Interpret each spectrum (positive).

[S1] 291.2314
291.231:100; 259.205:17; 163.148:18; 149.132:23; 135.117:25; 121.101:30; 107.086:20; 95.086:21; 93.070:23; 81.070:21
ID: Ion formula C19H31O2+; adduct and structure open. Class: Fatty Acyls. Retention 656 s.
Peaks: 291.231 C19H31O2+ (precursor); 259.205 C18H27O+ (loss of CH4O); 163.148 C12H19+ (loss of C7H12O2); 149.132 C11H17+ (loss of C8H14O2); 135.117 C10H15+ (loss of C9H16O2); 121.101 C9H13+ (loss of C10H18O2); 107.086 C8H11+ (loss of C11H20O2); 95.086 C7H11+ (loss of C12H20O2); 93.070 C7H9+ (loss of C12H22O2); 81.070 C6H9+

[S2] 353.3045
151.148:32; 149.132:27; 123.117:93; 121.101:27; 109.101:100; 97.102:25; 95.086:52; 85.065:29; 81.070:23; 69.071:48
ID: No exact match. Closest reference: MG 16:1 ([M+H-H2O]+ 311.2581), shifted by +42.0470 (+C3H6). Ion formula C22H41O3+. The scaffold is a hypothesis. Retention 665 s.
Peaks: 151.148 C11H19+; 149.132 C11H17+; 123.117 C9H15+; 121.101 C9H13+; 109.101 C8H13+; 97.102 C7H13+; 95.086 C7H11+; 85.065 C5H9O+; 81.070 C6H9+; 69.071 C5H9+

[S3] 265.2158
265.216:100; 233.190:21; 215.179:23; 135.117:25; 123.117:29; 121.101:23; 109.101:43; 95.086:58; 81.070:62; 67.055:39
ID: Ion formula C17H29O2+; adduct and structure open. Retention 646 s.
Peaks: 265.216 C17H29O2+ (precursor); 233.190 C16H25O+ (loss of CH4O); 215.179 C16H23+ (loss of CH6O2); 135.117 C10H15+ (loss of C7H14O2); 123.117 C9H15+ (loss of C8H14O2); 121.101 C9H13+ (loss of C8H16O2); 109.101 C8H13+ (loss of C9H16O2); 95.086 C7H11+ (loss of C10H18O2); 81.070 C6H9+ (loss of C11H20O2); 67.055 C5H7+ (loss of C12H22O2)

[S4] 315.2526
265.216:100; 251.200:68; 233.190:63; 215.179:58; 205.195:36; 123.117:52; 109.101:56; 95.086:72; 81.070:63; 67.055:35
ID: Likely formula C18H34O4 ([M+H]+, ion C18H35O4+). Retention 645 s.
Peaks: 265.216 C17H29O2+ (loss of CH6O2); 251.200 C16H27O2+ (loss of C2H8O2); 233.190 C16H25O+ (loss of C2H10O3); 215.179 C16H23+ (loss of C2H12O4); 205.195 C15H25+ (loss of C3H10O4); 123.117 C9H15+ (loss of C9H20O4); 109.101 C8H13+; 95.086 C7H11+; 81.070 C6H9+; 67.055 C5H7+

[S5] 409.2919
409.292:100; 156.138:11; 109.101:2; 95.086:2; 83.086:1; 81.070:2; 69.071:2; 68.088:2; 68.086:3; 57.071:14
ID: Likely formula C22H42O5 ([M+Na]+, ion C22H42NaO5+). This ion alone may not settle the call. Retention 655 s.
Peaks: 409.292 C22H42NaO5+ (precursor); 109.101 C8H13+; 95.086 C7H11+; 83.086 C6H11+; 81.070 C6H9+; 69.071 C5H9+; 57.071 C4H9+

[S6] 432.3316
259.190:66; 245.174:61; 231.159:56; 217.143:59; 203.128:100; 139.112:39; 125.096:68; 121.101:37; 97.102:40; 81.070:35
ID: Likely formula C23H42O6 ([M+NH4]+, ion C23H46NO6+). Retention 647 s.
Peaks: 259.190 C14H27O4+ (loss of C9H19NO2); 245.174 C13H25O4+ (loss of C10H21NO2); 231.159 C12H23O4+; 217.143 C11H21O4+; 203.128 C10H19O4+; 139.112 C9H15O+; 125.096 C8H13O+; 121.101 C9H13+; 97.102 C7H13+; 81.070 C6H9+

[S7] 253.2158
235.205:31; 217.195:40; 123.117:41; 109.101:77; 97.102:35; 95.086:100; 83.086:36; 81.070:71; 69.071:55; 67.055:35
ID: Ion formula C16H29O2+; adduct and structure open. Retention 640 s.
Peaks: 235.205 C16H27O+ (loss of H2O); 217.195 C16H25+ (loss of 2 H2O); 123.117 C9H15+ (loss of C7H14O2); 109.101 C8H13+ (loss of C8H16O2); 97.102 C7H13+ (loss of C9H16O2); 95.086 C7H11+ (loss of C9H18O2); 83.086 C6H11+ (loss of C10H18O2); 81.070 C6H9+ (loss of C10H20O2); 69.071 C5H9+ (loss of C11H20O2); 67.055 C5H7+ (loss of C11H22O2)

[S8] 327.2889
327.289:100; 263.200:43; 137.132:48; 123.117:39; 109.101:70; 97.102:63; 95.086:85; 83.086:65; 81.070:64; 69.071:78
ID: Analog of FA 18:1; mass difference +44.0262, +C2H4O. Ion C20H39O3+, neutral C20H38O3. Treat the relationship as a lead only. Retention 646 s.
Peaks: 327.289 C20H39O3+ (precursor); 137.132 C10H17+ (loss of C10H22O3); 123.117 C9H15+; 109.101 C8H13+; 97.102 C7H13+; 95.086 C7H11+; 83.086 C6H11+; 81.070 C6H9+; 69.071 C5H9+

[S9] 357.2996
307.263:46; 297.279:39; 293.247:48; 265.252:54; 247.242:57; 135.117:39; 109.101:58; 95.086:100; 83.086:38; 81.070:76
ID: Likely formula C21H40O4 ([M+H]+, ion C21H41O4+). Retention 682 s.
Peaks: 297.279 C19H37O2+ (loss of C2H4O2); 265.252 C18H33O+ (loss of C3H8O3); 247.242 C18H31+ (loss of C3H10O4); 135.117 C10H15+; 109.101 C8H13+; 95.086 C7H11+; 83.086 C6H11+; 81.070 C6H9+

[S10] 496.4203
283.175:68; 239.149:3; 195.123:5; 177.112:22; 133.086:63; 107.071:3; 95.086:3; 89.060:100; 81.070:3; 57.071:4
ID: Likely formula C26H54O7 ([M+NH4]+, ion C26H58NO7+). Retention 663 s.
Peaks: 195.123 C8H19O5+
Structure candidates for C26H54O7 [M+NH4]+, most likely first: 3,6,9,12,15,18-Hexaoxadotriacontan-1-ol, CCCCCCCCCCCCCCOCCOCCOCCOCCOCCOCCO: 0.30; CCCCCCCCCCCCC(C)OCCOCCOCCOCCOCCOCCO (in silico): 0.07; not listed: 0.63

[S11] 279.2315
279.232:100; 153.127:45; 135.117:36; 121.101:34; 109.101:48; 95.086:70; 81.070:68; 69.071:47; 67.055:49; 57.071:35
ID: Ion formula C18H31O2+; adduct and structure open. Retention 646 s.
Peaks: 279.232 C18H31O2+ (precursor); 153.127 C10H17O+ (loss of C8H14O); 135.117 C10H15+ (loss of C8H16O2); 121.101 C9H13+ (loss of C9H18O2); 109.101 C8H13+ (loss of C10H18O2); 95.086 C7H11+ (loss of C11H20O2); 81.070 C6H9+ (loss of C12H22O2); 69.071 C5H9+; 67.055 C5H7+; 57.071 C4H9+

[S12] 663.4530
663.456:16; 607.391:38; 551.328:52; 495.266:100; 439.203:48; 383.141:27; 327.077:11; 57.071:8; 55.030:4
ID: Level 2: Tris(2,4-di-tert-butylphenyl)phosphate | C42H63O4P | [M+H]+ | CC(C)(C)c1ccc(OP(=O)(Oc2ccc(C(C)(C)C)cc2C(C)(C)C)Oc2ccc(C(C)(C)C)cc2C(C)(C)C)c(C(C)(C)C)c1. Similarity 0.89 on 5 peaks. Retention 763 s.
Peaks: 663.456 C42H64O4P+ (precursor); 607.391 C38H56O4P+ (loss of C4H8); 551.328 C34H48O4P+ (loss of C8H16); 495.266 C30H40O4P+ (loss of C12H24); 383.141 C22H24O4P+

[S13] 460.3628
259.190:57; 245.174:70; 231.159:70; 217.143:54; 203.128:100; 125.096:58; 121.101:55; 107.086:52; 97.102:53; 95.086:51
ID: Likely formula C25H46O6 ([M+NH4]+, ion C25H50NO6+). Retention 668 s.
Peaks: 231.159 C12H23O4+; 217.143 C11H21O4+; 203.128 C10H19O4+; 125.096 C8H13O+; 121.101 C9H13+; 107.086 C8H11+; 97.102 C7H13+; 95.086 C7H11+

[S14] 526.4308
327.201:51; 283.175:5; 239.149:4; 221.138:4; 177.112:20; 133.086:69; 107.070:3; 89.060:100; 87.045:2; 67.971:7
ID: Likely formula C27H56O8 ([M+NH4]+, ion C27H60NO8+). Retention 643 s.
Peaks: 239.149 C10H23O6+
Structure candidates for C27H56O8 [M+NH4]+, most likely first: CCCCCCCCCCCCCOCCOCCOCCOCCOCCOCCOCCO: 0.19; CCCCCCCCCCCC(C)OCCOCCOCCOCCOCCOCCOCCO (in silico): 0.10; not listed: 0.71

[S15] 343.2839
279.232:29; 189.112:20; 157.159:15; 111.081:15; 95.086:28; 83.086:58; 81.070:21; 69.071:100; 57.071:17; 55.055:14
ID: Likely formula C20H38O4 ([M+H]+, ion C20H39O4+). Retention 644 s.
Peaks: 279.232 C18H31O2+ (loss of C2H8O2); 189.112 C9H17O4+ (loss of C11H22); 157.159 C10H21O+ (loss of C10H18O3); 111.081 C7H11O+; 95.086 C7H11+; 83.086 C6H11+; 81.070 C6H9+; 69.071 C5H9+; 57.071 C4H9+; 55.055 C4H7+

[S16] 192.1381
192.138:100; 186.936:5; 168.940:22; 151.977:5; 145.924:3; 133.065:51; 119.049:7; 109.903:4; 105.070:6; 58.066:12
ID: Ion formula C12H18NO+; adduct and structure open. Retention 964 s.
Peaks: 192.138 C12H18NO+ (precursor); 133.065 C9H9O+ (loss of C3H9N); 119.049 C8H7O+ (loss of C4H11N); 105.070 C8H9+ (loss of C4H9NO); 58.066 C3H8N+ (loss of C9H10O)
Structure candidates for C12H18NO [M]+, most likely first: trimethyl-[2-(4-methylphenyl)-2-oxoethyl]azanium, Cc1ccc(C(=O)C[N+](C)(C)C)cc1: 0.36; (4-acetylphenyl)methyl-trimethylazanium, CC(=O)c1ccc(C[N+](C)(C)C)cc1: 0.07; not listed: 0.57

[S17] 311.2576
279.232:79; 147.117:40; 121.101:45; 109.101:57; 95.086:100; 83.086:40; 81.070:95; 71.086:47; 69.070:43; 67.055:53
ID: Ion formula C19H35O3+; adduct and structure open. Retention 657 s.
Peaks: 279.232 C18H31O2+ (loss of CH4O); 147.117 C11H15+ (loss of C8H20O3); 121.101 C9H13+ (loss of C10H22O3); 109.101 C8H13+; 95.086 C7H11+; 83.086 C6H11+; 81.070 C6H9+; 71.086 C5H11+; 69.070 C5H9+; 67.055 C5H7+

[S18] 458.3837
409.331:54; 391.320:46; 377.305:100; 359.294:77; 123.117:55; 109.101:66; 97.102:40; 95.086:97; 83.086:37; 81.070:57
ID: Likely formula C26H48O5 ([M+NH4]+, ion C26H52NO5+). Retention 672 s.
Peaks: 377.305 C24H41O3+ (loss of C2H11NO2); 123.117 C9H15+; 109.101 C8H13+; 97.102 C7H13+; 95.086 C7H11+; 83.086 C6H11+; 81.070 C6H9+

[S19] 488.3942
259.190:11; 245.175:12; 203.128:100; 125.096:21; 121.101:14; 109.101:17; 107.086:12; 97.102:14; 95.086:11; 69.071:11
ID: Likely formula C27H50O6 ([M+NH4]+, ion C27H54NO6+). Retention 690 s.
Peaks: 245.175 C13H25O4+; 203.128 C10H19O4+; 125.096 C8H13O+; 121.101 C9H13+; 109.101 C8H13+; 107.086 C8H11+; 97.102 C7H13+; 95.086 C7H11+; 69.071 C5H9+

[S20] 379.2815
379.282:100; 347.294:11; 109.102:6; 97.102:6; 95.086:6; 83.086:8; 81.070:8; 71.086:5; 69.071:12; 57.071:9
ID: Likely formula C21H40O4 ([M+Na]+, ion C21H40NaO4+). Retention 686 s.
Peaks: 379.282 C21H40NaO4+ (precursor); 109.102 C8H13+; 97.102 C7H13+; 95.086 C7H11+; 83.086 C6H11+; 81.070 C6H9+; 71.086 C5H11+; 69.071 C5H9+; 57.071 C4H9+

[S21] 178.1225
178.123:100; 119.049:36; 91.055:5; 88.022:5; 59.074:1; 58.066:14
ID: Ion formula C11H16NO+; adduct and structure open. Retention 842 s.
Peaks: 178.123 C11H16NO+ (precursor); 119.049 C8H7O+ (loss of C3H9N); 91.055 C7H7+ (loss of C4H9NO); 58.066 C3H8N+ (loss of C8H8O)
Structure candidates for C11H16NO [M]+, most likely first: (3-formylphenyl)methyl-trimethylazanium, C[N+](C)(C)Cc1cccc(C=O)c1: 0.34; (2-formylphenyl)methyl-trimethylazanium, C[N+](C)(C)Cc1ccccc1C=O: 0.27; trimethyl(phenacyl)azanium, C[N+](C)(C)CC(=O)c1ccccc1: 0.16; (4-formylphenyl)methyl-trimethylazanium, C[N+](C)(C)Cc1ccc(C=O)cc1: 0.04; not listed: 0.19

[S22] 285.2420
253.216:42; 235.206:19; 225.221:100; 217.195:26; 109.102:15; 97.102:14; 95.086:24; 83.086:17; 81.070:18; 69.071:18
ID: Likely formula C17H32O3 ([M+H]+, ion C17H33O3+). Retention 650 s.
Peaks: 253.216 C16H29O2+ (loss of CH4O); 235.206 C16H27O+ (loss of CH6O2); 225.221 C15H29O+ (loss of C2H4O2); 217.195 C16H25+ (loss of CH8O3); 109.102 C8H13+ (loss of C9H20O3); 97.102 C7H13+ (loss of C10H20O3); 95.086 C7H11+ (loss of C10H22O3); 83.086 C6H11+; 81.070 C6H9+; 69.071 C5H9+

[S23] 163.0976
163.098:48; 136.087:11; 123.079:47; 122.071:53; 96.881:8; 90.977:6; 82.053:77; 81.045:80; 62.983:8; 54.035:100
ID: Ion formula C8H11N4+; adduct and structure open. Retention 753 s.
Peaks: 163.098 C8H11N4+ (precursor); 136.087 C7H10N3+ (loss of HCN); 123.079 C6H9N3+•; 122.071 C6H8N3+ (loss of C2H3N); 81.045 C4H5N2+ (loss of C4H6N2); 54.035 C3H4N+ (loss of C5H7N3)

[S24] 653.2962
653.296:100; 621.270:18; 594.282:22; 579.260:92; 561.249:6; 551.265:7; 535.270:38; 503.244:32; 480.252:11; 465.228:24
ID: Likely formula C37H40N4O7 ([M+H]+, ion C37H41N4O7+). Retention 692 s.
Peaks: 653.296 C37H41N4O7+ (precursor); 579.260 C34H35N4O5+ (loss of C3H6O2)
Structure candidates for C37H40N4O7 [M+H]+, most likely first: C=Cc1c(C)c2cc3nc(c4c5nc(cc6[nH]c(cc1[nH]2)c(C)c6CC)C(C)=C5C(=O)OC4(OC)C(=O)OC)C(CCC(=O)OC)C3C: 0.30; C=Cc1c2[nH]c(c1C)C=C1N=C(C(=C(O)C(=O)OC)C3=NC(=CC4=NC(=C2)C(C)=C4CC)C(C)=C3C(=O)OC)C(CCC(=O)OC)C1C: 0.24; CCC1=C(C=O)c2cc3[nH]c(cc4nc(c5c6[nH]c(cc1n2)c(C)c6C(=O)C5(OC)C(=O)OC)C(CCC(=O)OC)C4C)c(C)c3CC (in silico): 0.03; not listed: 0.43

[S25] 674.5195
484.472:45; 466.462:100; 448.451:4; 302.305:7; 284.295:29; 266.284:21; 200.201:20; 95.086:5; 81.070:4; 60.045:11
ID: Likely formula C37H71NO9 ([M+H]+, ion C37H72NO9+). Retention 758 s.
Peaks: 484.472 C30H62NO3+ (loss of C7H10O6); 466.462 C30H60NO2+; 284.295 C18H38NO+; 266.284 C18H36N+; 200.201 C12H26NO+; 95.086 C7H11+; 60.045 C2H6NO+

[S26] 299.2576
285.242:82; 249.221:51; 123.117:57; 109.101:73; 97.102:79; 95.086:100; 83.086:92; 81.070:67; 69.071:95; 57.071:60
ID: Ion formula C18H35O3+; adduct and structure open. Retention 641 s.
Peaks: 285.242 C17H33O3+ (loss of CH2); 249.221 C17H29O+ (loss of CH6O2); 123.117 C9H15+ (loss of C9H20O3); 109.101 C8H13+ (loss of C10H22O3); 97.102 C7H13+; 95.086 C7H11+; 83.086 C6H11+; 81.070 C6H9+; 69.071 C5H9+; 57.071 C4H9+

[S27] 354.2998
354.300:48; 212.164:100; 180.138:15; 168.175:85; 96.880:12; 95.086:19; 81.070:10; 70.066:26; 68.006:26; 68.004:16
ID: Ion formula C21H40NO3+; adduct and structure open. Retention 723 s.
Peaks: 354.300 C21H40NO3+ (precursor); 212.164 C12H22NO2+ (loss of C9H18O); 180.138 C11H18NO+ (loss of C10H22O2); 168.175 C11H22N+ (loss of C10H18O3); 95.086 C7H11+; 81.070 C6H9+; 70.066 C4H8N+

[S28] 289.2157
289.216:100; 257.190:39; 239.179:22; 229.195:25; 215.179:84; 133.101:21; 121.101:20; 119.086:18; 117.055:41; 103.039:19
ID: Ion formula C19H29O2+; adduct and structure open. Retention 644 s.
Peaks: 289.216 C19H29O2+ (precursor); 257.190 C18H25O+ (loss of CH4O); 239.179 C18H23+ (loss of CH6O2); 229.195 C17H25+ (loss of C2H4O2); 215.179 C16H23+ (loss of C3H6O2); 133.101 C10H13+ (loss of C9H16O2); 121.101 C9H13+ (loss of C10H16O2); 119.086 C9H11+ (loss of C10H18O2)

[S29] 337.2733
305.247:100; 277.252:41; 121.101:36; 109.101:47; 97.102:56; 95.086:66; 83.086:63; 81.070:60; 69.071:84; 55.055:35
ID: Ion formula C21H37O3+; adduct and structure open. Retention 652 s.
Peaks: 305.247 C20H33O2+ (loss of CH4O); 277.252 C19H33O+ (loss of C2H4O2); 121.101 C9H13+; 109.101 C8H13+; 97.102 C7H13+; 95.086 C7H11+; 83.086 C6H11+; 81.070 C6H9+; 69.071 C5H9+; 55.055 C4H7+

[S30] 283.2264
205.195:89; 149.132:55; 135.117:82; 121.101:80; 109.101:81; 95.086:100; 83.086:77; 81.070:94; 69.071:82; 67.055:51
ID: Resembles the [M+H-H2O]+ spectrum of MG 16:1 (m/z 311.2581); the precursor differs by -C2H4. Ion formula C17H31O3+. The link is tentative. Retention 650 s.
Peaks: 149.132 C11H17+ (loss of C6H14O3); 135.117 C10H15+ (loss of C7H16O3); 121.101 C9H13+ (loss of C8H18O3); 109.101 C8H13+ (loss of C9H18O3); 95.086 C7H11+ (loss of C10H20O3); 83.086 C6H11+; 81.070 C6H9+; 69.071 C5H9+; 67.055 C5H7+

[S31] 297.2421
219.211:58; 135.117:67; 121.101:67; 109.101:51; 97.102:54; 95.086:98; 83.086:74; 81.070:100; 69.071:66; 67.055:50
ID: Ion formula C18H33O3+; adduct and structure open. Retention 663 s.
Peaks: 219.211 C16H27+ (loss of C2H6O3); 135.117 C10H15+ (loss of C8H18O3); 121.101 C9H13+ (loss of C9H20O3); 109.101 C8H13+ (loss of C10H20O3); 97.102 C7H13+; 95.086 C7H11+; 83.086 C6H11+; 81.070 C6H9+; 69.071 C5H9+; 67.055 C5H7+

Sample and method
Source given for the study: environmental samples
Acquired on: QExactive+
Study design: Interlaboratory ring trial of non-targeted LC-MS/MS of dissolved organic matter (DOM). Seawater DOM extract was mixed with different amounts of Synechococcus algal extract and spiked with standards, and this data set comes from one laboratory. The design supports comparing sample types with differing algal extract proportions.
Treatment: DOM plus medium algal extract (15 ug)
Material: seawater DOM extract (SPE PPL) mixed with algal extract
Dataset: DOM LCMS Interlab Ring Trial - Lab 9
Repository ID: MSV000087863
